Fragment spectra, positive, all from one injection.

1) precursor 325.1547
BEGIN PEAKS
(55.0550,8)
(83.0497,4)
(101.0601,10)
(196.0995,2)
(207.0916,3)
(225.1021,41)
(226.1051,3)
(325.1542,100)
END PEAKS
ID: Ion C19H21N2O3+; neutral C19H20N2O3, RDBE 11; structure open. It comes off at 2.7 min.
Assigned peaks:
m/z 55.0550 C4H7+
m/z 83.0497 C5H7O+
m/z 101.0601 C5H9O2+
m/z 207.0916 C14H11N2+
m/z 225.1021 C14H13N2O+
m/z 325.1542 C19H21N2O3+ precursor

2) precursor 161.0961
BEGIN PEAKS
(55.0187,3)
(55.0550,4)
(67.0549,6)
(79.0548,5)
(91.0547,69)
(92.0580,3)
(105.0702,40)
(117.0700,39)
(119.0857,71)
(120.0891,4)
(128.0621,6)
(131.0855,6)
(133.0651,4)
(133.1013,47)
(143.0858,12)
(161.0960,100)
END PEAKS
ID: The ion is C11H13O+. It comes off at 2.7 min.
Assigned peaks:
m/z 55.0187 C3H3O+
m/z 55.0550 C4H7+
m/z 67.0549 C5H7+ (loss of C6H6O)
m/z 79.0548 C6H7+ (loss of C5H6O)
m/z 91.0547 C7H7+ (loss of C4H6O)
m/z 105.0702 C8H9+ (loss of C3H4O)
m/z 117.0700 C9H9+ (loss of C2H4O)
m/z 119.0857 C9H11+ (loss of C2H2O)
m/z 131.0855 C10H11+ (loss of CH2O)
m/z 133.0651 C9H9O+ (loss of C2H4)
m/z 133.1013 C10H13+ (loss of CO)
m/z 143.0858 C11H11+ (loss of H2O)
m/z 161.0960 C11H13O+ precursor

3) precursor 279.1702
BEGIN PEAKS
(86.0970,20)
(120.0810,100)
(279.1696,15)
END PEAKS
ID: [M+H]+ of H-Phe-Leu-OH (C15H22N2O3); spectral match. CC(C)CC(NC(=O)C(N)Cc1ccccc1)C(=O)O The spectrum does not separate it from Phenylalanylisoleucine (CCC(C)C(NC(=O)C(N)Cc1ccccc1)C(=O)O). It comes off at 2.7 min.
Assigned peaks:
m/z 86.0970 C5H12N+
m/z 120.0810 C8H10N+
m/z 279.1696 C15H23N2O3+ precursor

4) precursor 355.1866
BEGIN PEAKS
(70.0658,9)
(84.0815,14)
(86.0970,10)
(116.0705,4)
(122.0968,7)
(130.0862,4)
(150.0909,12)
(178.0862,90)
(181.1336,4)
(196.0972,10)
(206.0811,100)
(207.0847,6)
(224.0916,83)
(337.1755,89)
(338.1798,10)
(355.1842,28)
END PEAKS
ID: Best ion formula, uncertain: C17H27N2O6+. It comes off at 2.8 min.
Assigned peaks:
m/z 70.0658 C4H8N+
m/z 84.0815 C5H10N+
m/z 86.0970 C5H12N+
m/z 116.0705 C5H10NO2+
m/z 122.0968 C8H12N+
m/z 130.0862 C6H12NO2+
m/z 150.0909 C9H12NO+
m/z 178.0862 C10H12NO2+
m/z 181.1336 C10H17N2O+
m/z 196.0972 C10H14NO3+
m/z 206.0811 C11H12NO3+
m/z 224.0916 C11H14NO4+
m/z 337.1755 C17H25N2O5+ (loss of H2O)
m/z 355.1842 C17H27N2O6+ precursor

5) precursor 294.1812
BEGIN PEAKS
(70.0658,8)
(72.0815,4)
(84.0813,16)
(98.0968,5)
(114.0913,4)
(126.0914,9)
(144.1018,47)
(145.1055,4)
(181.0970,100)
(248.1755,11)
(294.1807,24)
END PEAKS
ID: Best ion formula, uncertain: C15H24N3O3+. It comes off at 2.7 min.
Assigned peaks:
m/z 70.0658 C4H8N+
m/z 72.0815 C4H10N+
m/z 84.0813 C5H10N+
m/z 98.0968 C6H12N+
m/z 114.0913 C6H12NO+
m/z 126.0914 C7H12NO+
m/z 144.1018 C7H14NO2+
m/z 181.0970 C9H13N2O2+
m/z 248.1755 C14H22N3O+ (loss of CH2O2)
m/z 294.1807 C15H24N3O3+ precursor

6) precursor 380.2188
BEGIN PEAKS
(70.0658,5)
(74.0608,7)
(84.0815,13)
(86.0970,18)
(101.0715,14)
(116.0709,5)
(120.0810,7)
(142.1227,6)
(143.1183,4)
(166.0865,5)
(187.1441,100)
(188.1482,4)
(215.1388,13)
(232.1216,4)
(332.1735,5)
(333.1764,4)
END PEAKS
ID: Ion C19H30N3O5+, likely [M+H]+ of C19H29N3O5; structure open. It comes off at 2.8 min.
Structure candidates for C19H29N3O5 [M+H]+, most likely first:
0.44 Thr-Ile-Phe, CCC(C)C(NC(=O)C(N)C(C)O)C(=O)NC(Cc1ccccc1)C(=O)O
0.07 Thr-Leu-Phe, CC(C)CC(NC(=O)C(N)C(C)O)C(=O)NC(Cc1ccccc1)C(=O)O
0.49 none of these
Assigned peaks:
m/z 70.0658 C4H8N+
m/z 74.0608 C3H8NO+
m/z 84.0815 C5H10N+
m/z 86.0970 C5H12N+
m/z 101.0715 C4H9N2O+
m/z 116.0709 C5H10NO2+
m/z 120.0810 C8H10N+
m/z 142.1227 C8H16NO+
m/z 143.1183 C7H15N2O+
m/z 166.0865 C9H12NO2+
m/z 187.1441 C9H19N2O2+
m/z 215.1388 C10H19N2O3+

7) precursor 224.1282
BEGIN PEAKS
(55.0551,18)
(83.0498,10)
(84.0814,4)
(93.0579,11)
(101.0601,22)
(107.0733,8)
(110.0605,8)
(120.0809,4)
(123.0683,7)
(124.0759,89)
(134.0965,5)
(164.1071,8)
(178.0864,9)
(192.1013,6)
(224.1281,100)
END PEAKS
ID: The ion is C12H18NO3+. It comes off at 2.9 min.
Assigned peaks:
m/z 55.0551 C4H7+
m/z 83.0498 C5H7O+
m/z 84.0814 C5H10N+
m/z 93.0579 C6H7N+•
m/z 101.0601 C5H9O2+
m/z 110.0605 C6H8NO+
m/z 120.0809 C8H10N+
m/z 124.0759 C7H10NO+
m/z 134.0965 C9H12N+ (loss of C3H6O3)
m/z 164.1071 C10H14NO+ (loss of C2H4O2)
m/z 178.0864 C10H12NO2+ (loss of C2H6O)
m/z 192.1013 C11H14NO2+ (loss of CH4O)
m/z 224.1281 C12H18NO3+ precursor

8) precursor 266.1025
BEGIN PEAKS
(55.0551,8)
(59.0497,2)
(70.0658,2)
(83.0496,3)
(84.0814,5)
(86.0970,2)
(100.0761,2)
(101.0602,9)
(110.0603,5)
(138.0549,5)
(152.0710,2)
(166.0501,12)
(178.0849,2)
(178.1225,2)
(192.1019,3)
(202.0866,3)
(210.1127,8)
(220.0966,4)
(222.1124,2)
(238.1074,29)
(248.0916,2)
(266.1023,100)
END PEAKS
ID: The ion is C13H16NO5+. It comes off at 2.9 min.
Assigned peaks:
m/z 55.0551 C4H7+
m/z 59.0497 C3H7O+
m/z 70.0658 C4H8N+
m/z 83.0496 C5H7O+
m/z 84.0814 C5H10N+
m/z 86.0970 C5H12N+
m/z 100.0761 C5H10NO+
m/z 101.0602 C5H9O2+
m/z 110.0603 C6H8NO+
m/z 138.0549 C7H8NO2+
m/z 152.0710 C8H10NO2+
m/z 166.0501 C8H8NO3+
m/z 178.1225 C11H16NO+ (loss of C2O4)
m/z 192.1019 C11H14NO2+ (loss of C2H2O3)
m/z 202.0866 C12H12NO2+ (loss of CH2O2 + H2O)
m/z 210.1127 C11H16NO3+ (loss of C2O2)
m/z 220.0966 C12H14NO3+ (loss of CH2O2)
m/z 222.1124 C12H16NO3+ (loss of CO2)
m/z 238.1074 C12H16NO4+ (loss of CO)
m/z 248.0916 C13H14NO4+ (loss of H2O)
m/z 266.1023 C13H16NO5+ precursor

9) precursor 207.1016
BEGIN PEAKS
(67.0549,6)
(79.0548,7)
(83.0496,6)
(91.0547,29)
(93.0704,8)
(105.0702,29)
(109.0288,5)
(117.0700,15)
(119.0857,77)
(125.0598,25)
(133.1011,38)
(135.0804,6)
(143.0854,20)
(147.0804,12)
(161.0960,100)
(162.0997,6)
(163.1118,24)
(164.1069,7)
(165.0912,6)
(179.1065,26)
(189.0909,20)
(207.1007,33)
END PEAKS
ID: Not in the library, but it fragments like 2-Methyl-3-methoxy-4-phenylbutyric acid (COC(Cc1ccccc1)C(C)C(=O)O) offset by -2.0157 = -H2. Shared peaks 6, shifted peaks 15. Formula C12H14O3, [M+H]+. Treat the relationship as a lead only. It comes off at 2.7 min.
Assigned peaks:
m/z 67.0549 C5H7+
m/z 79.0548 C6H7+
m/z 83.0496 C5H7O+
m/z 91.0547 C7H7+
m/z 93.0704 C7H9+
m/z 105.0702 C8H9+
m/z 117.0700 C9H9+ (loss of C3H6O3)
m/z 119.0857 C9H11+ (loss of C3H4O3)
m/z 133.1011 C10H13+ (loss of C2H2O3)
m/z 143.0854 C11H11+ (loss of CH2O2 + H2O)
m/z 147.0804 C10H11O+ (loss of C2H4O2)
m/z 161.0960 C11H13O+ (loss of CH2O2)
m/z 163.1118 C11H15O+ (loss of CO2)
m/z 165.0912 C10H13O2+ (loss of C2H2O)
m/z 179.1065 C11H15O2+ (loss of CO)
m/z 189.0909 C12H13O2+ (loss of H2O)
m/z 207.1007 C12H15O3+ precursor

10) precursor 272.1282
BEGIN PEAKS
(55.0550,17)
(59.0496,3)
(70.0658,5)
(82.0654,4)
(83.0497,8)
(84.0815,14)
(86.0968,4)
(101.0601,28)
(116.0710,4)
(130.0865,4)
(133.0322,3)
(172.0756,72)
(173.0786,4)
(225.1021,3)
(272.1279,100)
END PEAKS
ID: The ion is C16H18NO3+. It comes off at 2.8 min.
Assigned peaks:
m/z 55.0550 C4H7+
m/z 59.0496 C3H7O+
m/z 70.0658 C4H8N+
m/z 82.0654 C5H8N+
m/z 83.0497 C5H7O+
m/z 84.0815 C5H10N+
m/z 86.0968 C5H12N+
m/z 101.0601 C5H9O2+
m/z 116.0710 C5H10NO2+
m/z 130.0865 C6H12NO2+
m/z 172.0756 C11H10NO+
m/z 272.1279 C16H18NO3+ precursor

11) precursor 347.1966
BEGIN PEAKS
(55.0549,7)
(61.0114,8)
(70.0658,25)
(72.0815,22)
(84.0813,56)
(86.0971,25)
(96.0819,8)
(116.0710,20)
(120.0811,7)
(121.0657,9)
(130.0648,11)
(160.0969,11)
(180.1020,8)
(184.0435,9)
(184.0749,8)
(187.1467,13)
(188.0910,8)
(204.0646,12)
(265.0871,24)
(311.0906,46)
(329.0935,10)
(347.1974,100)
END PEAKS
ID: The ion is C19H27N2O4+. This ion alone may not settle the call. It comes off at 2.8 min.
Assigned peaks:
m/z 55.0549 C4H7+
m/z 70.0658 C4H8N+
m/z 72.0815 C4H10N+
m/z 84.0813 C5H10N+
m/z 86.0971 C5H12N+
m/z 96.0819 C6H10N+
m/z 116.0710 C5H10NO2+
m/z 120.0811 C8H10N+
m/z 121.0657 C8H9O+
m/z 130.0648 C9H8N+
m/z 160.0969 C7H14NO3+
m/z 180.1020 C10H14NO2+
m/z 347.1974 C19H27N2O4+ precursor

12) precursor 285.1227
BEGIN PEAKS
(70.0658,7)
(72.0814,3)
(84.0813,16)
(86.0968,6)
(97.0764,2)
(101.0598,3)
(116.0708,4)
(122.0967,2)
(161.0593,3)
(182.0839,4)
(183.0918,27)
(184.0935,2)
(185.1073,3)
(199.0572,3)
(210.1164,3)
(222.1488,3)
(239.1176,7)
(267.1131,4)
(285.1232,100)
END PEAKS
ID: Best ion formula, uncertain: C16H17N2O3+. It comes off at 2.7 min.
Assigned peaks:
m/z 70.0658 C4H8N+
m/z 72.0814 C4H10N+
m/z 84.0813 C5H10N+
m/z 97.0764 C5H9N2+
m/z 101.0598 C5H9O2+
m/z 116.0708 C5H10NO2+
m/z 122.0967 C8H12N+
m/z 161.0593 C10H9O2+
m/z 182.0839 C12H10N2+•
m/z 183.0918 C12H11N2+
m/z 185.1073 C12H13N2+
m/z 210.1164 C14H14N2+•
m/z 239.1176 C15H15N2O+ (loss of CH2O2)
m/z 267.1131 C16H15N2O2+ (loss of H2O)
m/z 285.1232 C16H17N2O3+ precursor

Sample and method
Organism or sample type: Rattus norvegicus
Instrument: Q Exactive
Sample metadata: latitude and longitude as deposited: 42.06 N, 87.67 W; time: time point 1; method: C18 reverse phase, positive mode, Q Exactive; strain: Sprague Dawley; material: feces; treatment: control diet; extract: methanol-water methanol-water (1:1)
Title: ONR Primary - Stool and Plasma
Keywords: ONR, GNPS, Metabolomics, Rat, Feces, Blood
